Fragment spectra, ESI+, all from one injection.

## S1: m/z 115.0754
87.0077:7 87.0438:9[C4H7O2+ loss of C2H4] 88.9685:6 97.0283:5 97.0648:88[C6H9O+ loss of H2O] 115.0753:100[C6H11O2+ precursor]
Result: The ion is C6H11O2+. May be an in-source fragment. It comes off at 5.9 min.

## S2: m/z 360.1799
84.0446:7 84.0807:10 86.0965:69 87.0996:4 102.0549:11 105.0334:45[C7H5O+] 120.0806:5 129.1021:12 132.1020:20 138.0547:10 143.1166:4 149.0598:13[C9H9O2+] 154.0863:12[C8H12NO2+] 163.0753:100[C10H11O2+] 183.1128:23 199.1804:6 201.1234:20 308.9007:4
Result: The ion is C20H26NO5+. Class: Benzene and substituted derivatives. It comes off at 5.8 min.

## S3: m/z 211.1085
82.0652:20[C5H8N+] 83.0492:3 105.0334:7[C7H5O+] 109.0760:50[C6H9N2+] 110.0600:100[C6H8NO+] 124.0755:3 125.0709:4[C6H9N2O+ loss of C4H6O2] 127.0866:66[C6H11N2O+ loss of C4H4O2] 128.0706:11[C6H10NO2+ loss of C4H5NO] 149.0597:10[C9H9O2+ loss of CH6N2O] 151.0866:54[C8H11N2O+ loss of C2H4O2] 152.0706:36[C8H10NO2+ loss of C2H5NO] 169.0972:85[C8H13N2O2+ loss of C2H2O] 193.0969:4 211.1080:20[C10H15N2O3+ precursor]
Result: The ion is C10H15N2O3+. It comes off at 5.6 min.

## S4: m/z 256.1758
89.0597:100[C4H9O2+] 133.0859:68[C6H13O3+] 151.0965:5[C6H15O4+] 177.1123:10[C8H17O4+ loss of C2H9NO2] 195.1227:5[C8H19O5+ loss of C2H7NO] 232.9289:3 239.1489:67[C10H23O6+ loss of NH3]
Result: Best structure, with high confidence: pentaethylene glycol, OCCOCCOCCOCCOCCO (C10H22O6, [M+NH4]+). Class: Organooxygen compounds. It comes off at 5.3 min.
Structure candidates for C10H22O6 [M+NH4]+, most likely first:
pentaethylene glycol, OCCOCCOCCOCCOCCO (91%)
something else (9%)

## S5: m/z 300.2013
89.0597:100[C4H9O2+] 133.0859:63[C6H13O3+] 177.1121:18 195.1227:4 239.1489:4 283.1747:49[C12H27O7+ loss of NH3]
Result: Best structure, with high confidence: Hexaethylene glycol, OCCOCCOCCOCCOCCOCCO (C12H26O7, [M+NH4]+). Class: Organooxygen compounds. It comes off at 5.9 min.
Structure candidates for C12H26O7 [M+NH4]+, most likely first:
Hexaethylene glycol, OCCOCCOCCOCCOCCOCCO (95%)
something else (5%)

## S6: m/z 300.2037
84.0444:5 84.0809:18 86.0965:48 87.0441:100[C4H7O2+] 89.0598:21[C4H9O2+] 98.0597:5 116.0706:13 120.0806:4 126.0555:4 129.1021:13 130.1590:12 131.0698:15[C6H11O3+] 133.0857:17[C6H13O3+] 141.1021:6 219.1232:36[C10H19O5+ loss of C2H11NO2] 229.1536:7 237.1326:19[C10H21O6+ loss of C2H9NO] 283.1740:12[C12H27O7+ loss of NH3]
Result: The ion is C12H30NO7+. Class: Organooxygen compounds. It comes off at 5.7 min.

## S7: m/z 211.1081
82.0652:4[C5H8N+] 105.0335:3 109.0760:8[C6H9N2+] 110.0600:45[C6H8NO+] 124.0757:4 127.0865:22[C6H11N2O+ loss of C4H4O2] 128.0705:6[C6H10NO2+ loss of C4H5NO] 149.0598:5[C9H9O2+ loss of CH6N2O] 151.0865:6[C8H11N2O+ loss of C2H4O2] 152.0706:24[C8H10NO2+ loss of C2H5NO] 165.1022:10[C9H13N2O+ loss of CH2O2] 169.0972:100[C8H13N2O2+ loss of C2H2O] 193.0972:8[C10H13N2O2+ loss of H2O] 211.1080:8[C10H15N2O3+ precursor]
Result: The ion is C10H15N2O3+. It comes off at 5.8 min.

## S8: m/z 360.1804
84.0808:3 86.0965:19 105.0334:41[C7H5O+] 149.0597:17[C9H9O2+] 154.0864:27[C8H12NO2+] 163.0754:100[C10H11O2+] 171.1131:4 172.0961:5[C8H14NO3+] 197.1294:3 199.1819:3 242.0326:3 282.8513:3
Result: The ion is C20H26NO5+. Class: Benzene and substituted derivatives. It comes off at 5.4 min.

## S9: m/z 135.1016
79.0542:16 81.0701:16[C6H9+ loss of 3 H2O] 84.9597:23 89.0597:100[C4H9O2+ loss of C2H6O] 91.0540:5 93.0697:8 95.0489:4 102.9700:4 107.0490:6 107.0853:29 117.0906:15[C6H13O2+ loss of H2O]
Result: Ion C6H15O3+, likely [M+H]+ of C6H14O3; structure open. It comes off at 5.7 min.
Structure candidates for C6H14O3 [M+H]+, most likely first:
2-(2-Ethoxyethoxy)ethanol, CCOCCOCCO (44%)
something else (56%)

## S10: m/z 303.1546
82.0652:5[C5H8N+] 110.0599:9[C6H8NO+] 124.0755:7[C7H10NO+] 126.0548:9[C6H8NO2+] 134.0600:10[C8H8NO+] 152.0706:33[C8H10NO2+] 153.0546:26[C8H9O3+] 169.0972:6[C8H13N2O2+] 170.0812:20[C8H12NO3+] 194.0812:11[C10H12NO3+] 211.1076:10[C10H15N2O3+ loss of C3H8O3] 212.0911:6[C10H14NO4+ loss of C3H9NO2] 226.1076:9[C11H16NO4+ loss of C2H7NO2] 229.1183:10[C10H17N2O4+ loss of C3H6O2] 247.1286:6[C10H19N2O5+ loss of C3H4O] 267.1336:6[C13H19N2O4+ loss of 2 H2O] 285.1439:100[C13H21N2O5+ loss of H2O] 303.1503:5
Result: Ion C13H23N2O6+, likely [M+H]+ of C13H22N2O6; structure open. It comes off at 5.7 min.

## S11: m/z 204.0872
84.0446:29[C4H6NO+] 96.0443:20[C5H6NO+] 97.0285:10[C5H5O2+] 98.0600:26[C5H8NO+] 99.0443:15[C5H7O2+] 114.0546:12[C5H8NO2+ loss of C3H6O3] 123.0804:10 126.0549:59[C6H8NO2+ loss of C2H6O3] 136.0614:12[C4H10NO4+ loss of C4H4O] 138.0550:100[C7H8NO2+ loss of CH6O3] 140.0707:29[C7H10NO2+ loss of CH2O2 + H2O] 144.0656:81[C6H10NO3+ loss of C2H4O2] 145.0645:8 158.0810:11[C7H12NO3+ loss of CH2O2] 168.0656:20[C8H10NO3+ loss of 2 H2O] 181.0108:8 186.0760:45[C8H12NO4+ loss of H2O] 204.0858:29[C8H14NO5+ precursor]
Result: The ion is C8H14NO5+. It comes off at 5.6 min.

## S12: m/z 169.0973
81.0700:3[C6H9+ loss of C2H4N2O2] 82.0652:7[C5H8N+ loss of C3H5NO2] 95.0855:6[C7H11+ loss of CH2N2O2] 97.0761:7[C5H9N2+ loss of C3H4O2] 98.0601:10[C5H8NO+ loss of C3H5NO] 109.0760:33[C6H9N2+ loss of C2H4O2] 110.0601:16[C6H8NO+ loss of C2H5NO] 111.0440:4[C6H7O2+ loss of C2H6N2] 122.0840:4 123.0804:7 124.0758:7[C7H10NO+ loss of CH3NO] 127.0865:8[C6H11N2O+ loss of C2H2O] 128.0706:7[C6H10NO2+ loss of C2H3N] 139.0865:8[C7H11N2O+ loss of CH2O] 141.0547:4 151.0866:47[C8H11N2O+ loss of H2O] 152.0706:5[C8H10NO2+ loss of NH3] 169.0972:100[C8H13N2O2+ precursor]
Result: The ion is C8H13N2O2+. It comes off at 5.6 min.

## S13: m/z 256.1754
89.0597:100[C4H9O2+] 133.0858:69[C6H13O3+] 151.0965:6[C6H15O4+] 177.1121:10[C8H17O4+ loss of C2H9NO2] 195.1228:4[C8H19O5+ loss of C2H7NO] 239.1488:71[C10H23O6+ loss of NH3]
Result: Best structure, with high confidence: pentaethylene glycol, OCCOCCOCCOCCOCCO (C10H22O6, [M+NH4]+). Class: Organooxygen compounds. It comes off at 5.5 min.
Structure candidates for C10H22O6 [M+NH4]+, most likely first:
pentaethylene glycol, OCCOCCOCCOCCOCCO (91%)
something else (9%)

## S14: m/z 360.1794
84.0444:4 84.0808:4 86.0965:56 105.0336:33[C7H5O+] 118.0863:12 138.0549:4 148.0599:5 149.0594:17[C9H9O2+] 154.0862:13[C8H12NO2+] 163.0755:100[C10H11O2+] 185.1647:25 197.1275:4 199.1449:4 199.1805:3 213.1592:13 215.1394:7 247.1286:5 308.8989:4
Result: The ion is C20H26NO5+. Class: Benzene and substituted derivatives. It comes off at 5.5 min.

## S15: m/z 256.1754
89.0597:100[C4H9O2+] 133.0858:71[C6H13O3+] 151.0965:6[C6H15O4+] 177.1121:10[C8H17O4+ loss of C2H9NO2] 195.1226:5[C8H19O5+ loss of C2H7NO] 239.1489:75[C10H23O6+ loss of NH3]
Result: Best structure, with high confidence: pentaethylene glycol, OCCOCCOCCOCCOCCO (C10H22O6, [M+NH4]+). Class: Organooxygen compounds. It comes off at 6.0 min.
Structure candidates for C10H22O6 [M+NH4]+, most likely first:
pentaethylene glycol, OCCOCCOCCOCCOCCO (91%)
something else (9%)

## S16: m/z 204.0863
84.0445:25[C4H6NO+] 85.0287:14[C4H5O2+] 96.0445:18[C5H6NO+] 97.0284:22[C5H5O2+] 98.0599:19[C5H8NO+] 100.0394:12[C4H6NO2+] 114.0550:20[C5H8NO2+ loss of C3H6O3] 126.0550:58[C6H8NO2+ loss of C2H6O3] 138.0549:100[C7H8NO2+ loss of CH6O3] 140.0704:11[C7H10NO2+ loss of CH2O2 + H2O] 144.0654:61[C6H10NO3+ loss of C2H4O2] 162.0764:8[C6H12NO4+ loss of C2H2O] 168.0658:17[C8H10NO3+ loss of 2 H2O] 181.0105:18 181.0282:10 186.0766:23[C8H12NO4+ loss of H2O] 199.0390:10 204.0863:25[C8H14NO5+ precursor]
Result: The ion is C8H14NO5+. It comes off at 5.4 min.

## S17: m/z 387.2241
84.0808:17[C5H10N+] 86.0965:53[C5H12N+] 115.0864:16[C5H11N2O+] 116.0705:10[C5H10NO2+] 129.1021:14[C6H13N2O+] 154.0862:96[C8H12NO2+] 171.1127:62[C8H15N2O2+] 172.0968:100[C8H14NO3+] 225.1228:22[C11H17N2O3+] 241.1656:12[C11H21N4O2+] 242.1498:41[C11H20N3O3+] 243.1336:52[C11H19N2O4+] 342.2022:11[C16H28N3O5+ loss of CH3NO] 352.1860:10[C17H26N3O5+ loss of H2O + NH3] 359.2275:28[C16H31N4O5+ loss of CO] 369.2114:32[C17H29N4O5+ loss of H2O] 370.1976:9[C17H28N3O6+ loss of NH3] 387.2279:18[C17H31N4O6+ precursor]
Result: Ion C17H31N4O6+, likely [M+H]+ of C17H30N4O6; structure open. It comes off at 5.8 min.

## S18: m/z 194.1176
89.0596:2 107.0493:3[C7H7O+ loss of C4H9NO] 107.0700:2 115.0754:4[C6H11O2+ loss of C5H5N] 135.0440:46[C8H7O2+ loss of C3H9N] 176.0701:2 176.1068:2 176.1432:2 177.0409:4 194.1174:100[C11H16NO2+ precursor]
Result: The ion is C11H16NO2+. It comes off at 5.9 min.

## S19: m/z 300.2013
86.0964:4 87.0441:3 89.0597:100[C4H9O2+] 133.0858:61[C6H13O3+] 177.1121:19 195.1231:4 239.1489:4[C10H23O6+ loss of C2H7NO] 283.1746:53[C12H27O7+ loss of NH3]
Result: Best structure, with high confidence: Hexaethylene glycol, OCCOCCOCCOCCOCCOCCO (C12H26O7, [M+NH4]+). It comes off at 6.0 min.
Structure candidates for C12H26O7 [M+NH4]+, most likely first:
Hexaethylene glycol, OCCOCCOCCOCCOCCOCCO (95%)
something else (5%)

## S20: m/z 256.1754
89.0597:100[C4H9O2+] 133.0859:68[C6H13O3+] 151.0965:7[C6H15O4+] 177.1121:10[C8H17O4+ loss of C2H9NO2] 195.1225:5[C8H19O5+ loss of C2H7NO] 239.1489:73[C10H23O6+ loss of NH3]
Result: Best structure, with high confidence: pentaethylene glycol, OCCOCCOCCOCCOCCO (C10H22O6, [M+NH4]+). Class: Organooxygen compounds. It comes off at 5.4 min.
Structure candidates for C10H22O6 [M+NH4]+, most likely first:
pentaethylene glycol, OCCOCCOCCOCCOCCO (91%)
something else (9%)
